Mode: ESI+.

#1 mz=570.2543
129.0756  27, 151.0380  36, 159.0840  38, 165.1303  26, 167.0663  43, 175.0715  45, 190.0704  32, 201.0452  27, 206.0966  30, 219.0957  30,
221.1175  31, 225.1335  30, 229.0770  35, 233.1117  68, 249.0738  26, 249.1109  1000 [C14H17O4+], 250.1138  275, 251.1248  39, 262.0311  32, 267.1233  71 [C14H19O5+],
275.0823  30, 278.9925  31, 280.1261  33, 307.9725  29, 308.0761  34, 309.0961  54 [C15H17O7+], 317.0834  31, 338.1062  50 [C12H20NO10+], 341.1400  28, 353.1208  30,
359.1421  26, 365.1356  29, 415.0402  27, 438.1234  26, 443.1524  26, 481.9810  36
Assignment: Likely formula C27H36O12 ([M+NH4]+, ion C27H40NO12+). It comes off at 3.6 min.
Possible structures for C27H36O12 [M+NH4]+ (probability): Lyoniside, COc1cc(C2c3c(cc(OC)c(O)c3OC)CC(CO)C2COC2OCC(O)C(O)C2O)cc(OC)c1O (0.21); COc1cc(C2c3c(cc(OC)c(OC4OCC(O)C(O)C4O)c3OC)CC(CO)C2CO)cc(OC)c1O (0.04); other (0.75)

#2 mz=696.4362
87.0440  68 [C4H7O2+], 89.0589  138 [C4H9O2+], 133.0851  1000 [C6H13O3+], 134.0902  103, 140.0447  159, 175.0958  100 [C8H15O4+], 177.1107  543 [C8H17O4+], 181.0498  73 [C9H9O4+], 183.1124  81, 219.1297  92,
221.1316  166 [C17H17+], 233.1101  82, 265.1616  76, 266.1647  71, 270.1340  72 [C13H20NO5+], 273.0789  76, 327.1944  81 [C21H27O3+], 337.1030  183, 353.1947  190 [C19H29O6+], 364.0003  78,
368.1470  71, 379.1578  88 [C16H27O10+], 379.2214  79, 381.1860  121, 386.0771  88 [C8H20NO16+], 396.7814  68, 398.2588  98, 421.1363  71, 434.1072  80, 457.7150  72,
515.1734  76, 526.7371  83, 581.1130  76, 679.4034  379, 680.4088  210, 696.4291  245 [precursor]
Assignment: C30H62O16, seen as [M+NH4]+; assigned to HO-PEG15-OH, OCCOCCOCCOCCOCCOCCOCCOCCOCCOCCOCCOCCOCCOCCOCCO. Likely class: Organooxygen compounds. It comes off at 3.7 min.
Possible structures for C30H62O16 [M+NH4]+ (probability): HO-PEG15-OH, OCCOCCOCCOCCOCCOCCOCCOCCOCCOCCOCCOCCOCCOCCOCCO (0.99); other (0.01)

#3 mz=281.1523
82.9790  55, 98.9746  116, 103.0580  128, 105.0321  55, 105.0700  241 [C8H9+ loss of C11H12O2], 106.0732  56, 107.0487  1000 [C7H7O+ loss of C12H14O], 108.0530  76, 112.9707  63, 115.0542  57 [C9H7+ loss of C10H14O2],
116.9874  67, 118.9873  60, 121.0656  104, 126.0474  66, 132.0579  120, 133.0652  501 [C9H9O+ loss of C10H12O], 134.9983  104, 143.0860  67 [C11H11+ loss of C8H10O2], 145.0668  160, 147.0789  152,
149.0106  74, 149.0605  64, 152.9980  55, 157.0688  69, 163.0096  105, 171.0290  68, 172.9904  61, 175.0281  59, 177.0862  61, 188.1229  59,
189.0231  97, 189.0541  58, 207.0231  105, 215.0195  59, 219.0565  76, 225.0368  79
Assignment: The ion is C19H21O2+. It comes off at 4.0 min.

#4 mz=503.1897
99.0444  33, 105.0326  221 [C7H5O+], 149.0592  1000 [C9H9O2+], 150.0636  103, 193.0868  42, 475.1051  24
Assignment: The ion is C26H31O10+. It comes off at 6.5 min.

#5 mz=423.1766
101.0245  13, 105.0334  67 [C7H5O+], 106.0376  11, 121.0365  13, 124.0774  11, 133.0868  24, 145.0240  15, 152.9948  11, 163.0567  15, 163.0814  18,
169.1623  14, 179.1022  12, 180.9907  16, 181.1290  12, 182.0982  12, 189.0966  13, 192.0791  11, 234.0764  18, 237.1316  12, 243.0930  23,
243.1275  13, 259.1087  11, 274.1748  17, 301.0476  13, 301.1385  373 [C16H22NaO4+ loss of C7H6O2], 302.1489  44, 355.2282  29, 365.1288  15, 371.2062  34, 385.2725  14,
411.2106  11, 420.2755  27, 420.3279  12, 420.7744  15, 421.2831  26, 423.1752  1000 [precursor]
Assignment: The ion is C23H28NaO6+. It comes off at 7.5 min.

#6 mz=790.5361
95.0887  55, 103.0747  46 [C5H11O2+], 117.0890  56, 126.0043  66, 149.0553  44, 184.0727  1000 [C5H15NO4P+], 205.1578  44 [C14H21O+], 242.1484  48, 254.9452  46, 285.2198  52 [C20H29O+],
305.1707  53, 310.2781  128, 311.2848  70, 336.2064  45, 349.1398  46 [C15H26O7P+], 361.2617  47, 375.1143  51, 443.3515  45 [C29H47O3+], 445.2282  129, 475.3102  50,
480.4174  46, 543.2673  45, 549.3018  49, 551.3220  534, 552.3159  215, 558.4739  60, 603.5386  162, 604.5498  68, 605.5512  132, 606.5524  80,
667.7217  47, 786.4434  52, 787.5839  80, 788.5585  73, 788.6248  76, 790.5376  677 [precursor]
Assignment: Best ion formula, uncertain: C45H77NO8P+. It comes off at 8.8 min.

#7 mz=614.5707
95.0873  26, 165.1258  20, 261.1461  27, 283.2618  26, 284.2649  23, 309.2766  1000 [C20H37O2+], 309.3298  42, 310.2820  182, 311.2925  122 [C20H39O2+], 312.2932  30,
333.2998  29
Assignment: Likely formula C37H72O5 ([M+NH4]+, ion C37H76NO5+). It comes off at 12.7 min.

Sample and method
Species: Homo sapiens
MS platform: maXis
Study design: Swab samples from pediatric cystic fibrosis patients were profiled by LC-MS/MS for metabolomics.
Clinical group: pediatric cystic fibrosis
Method: maXis LC-MS/MS
Title: Pediatric CF samples
Tags: Cystic fibrosis, pediatric
